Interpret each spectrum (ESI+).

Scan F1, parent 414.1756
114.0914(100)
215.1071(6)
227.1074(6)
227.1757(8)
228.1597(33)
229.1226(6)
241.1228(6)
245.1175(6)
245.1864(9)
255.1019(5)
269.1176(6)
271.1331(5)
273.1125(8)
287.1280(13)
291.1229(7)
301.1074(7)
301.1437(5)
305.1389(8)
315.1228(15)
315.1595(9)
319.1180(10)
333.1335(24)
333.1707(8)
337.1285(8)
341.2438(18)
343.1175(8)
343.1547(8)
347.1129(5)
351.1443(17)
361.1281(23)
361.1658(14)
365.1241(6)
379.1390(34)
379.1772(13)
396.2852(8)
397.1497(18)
Peaks explained: 397.1497 C19H25O9+, 379.1390 C19H23O8+, 361.1281 C19H21O7+, 351.1443 C18H23O7+, 333.1335 C18H21O6+, 228.1597 C12H22NO3+. Ion formula C19H28NO9+; adduct and structure open. It comes off at 4.8 min.

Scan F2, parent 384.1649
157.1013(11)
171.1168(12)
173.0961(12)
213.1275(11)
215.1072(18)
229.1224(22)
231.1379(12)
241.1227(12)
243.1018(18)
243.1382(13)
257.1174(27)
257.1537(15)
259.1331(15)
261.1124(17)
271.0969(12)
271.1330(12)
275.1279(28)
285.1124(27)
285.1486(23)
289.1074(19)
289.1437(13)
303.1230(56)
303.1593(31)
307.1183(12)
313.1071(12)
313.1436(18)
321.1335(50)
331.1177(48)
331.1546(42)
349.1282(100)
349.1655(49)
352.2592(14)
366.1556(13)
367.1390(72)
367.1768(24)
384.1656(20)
Assigned ions: 367.1390 C18H23O8+, 349.1282 C18H21O7+. C18H26NO8+; most likely C18H22O8 as [M+NH4]+. No structure assigned. It comes off at 4.8 min.

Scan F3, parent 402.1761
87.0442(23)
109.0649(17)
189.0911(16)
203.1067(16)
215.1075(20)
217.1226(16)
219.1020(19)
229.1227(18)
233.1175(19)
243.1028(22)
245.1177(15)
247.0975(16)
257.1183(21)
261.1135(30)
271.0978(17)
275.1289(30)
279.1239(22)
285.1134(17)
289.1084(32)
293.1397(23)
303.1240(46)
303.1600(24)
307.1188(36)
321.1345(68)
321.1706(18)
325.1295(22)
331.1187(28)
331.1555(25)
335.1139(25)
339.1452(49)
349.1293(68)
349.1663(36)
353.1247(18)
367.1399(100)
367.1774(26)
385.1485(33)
C18H28NO9+; most likely C18H24O9 as [M+NH4]+. No structure assigned. It comes off at 4.8 min.

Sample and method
Source given for the study: environmental samples
Mass spectrometer: Q Exactive
Study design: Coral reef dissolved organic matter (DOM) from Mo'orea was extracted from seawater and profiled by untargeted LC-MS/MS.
Method: Q Exactive LC-MS/MS, PPL extract
Setting: coral reef, Mo'orea
Material: seawater DOM (PPL extract)
Dataset: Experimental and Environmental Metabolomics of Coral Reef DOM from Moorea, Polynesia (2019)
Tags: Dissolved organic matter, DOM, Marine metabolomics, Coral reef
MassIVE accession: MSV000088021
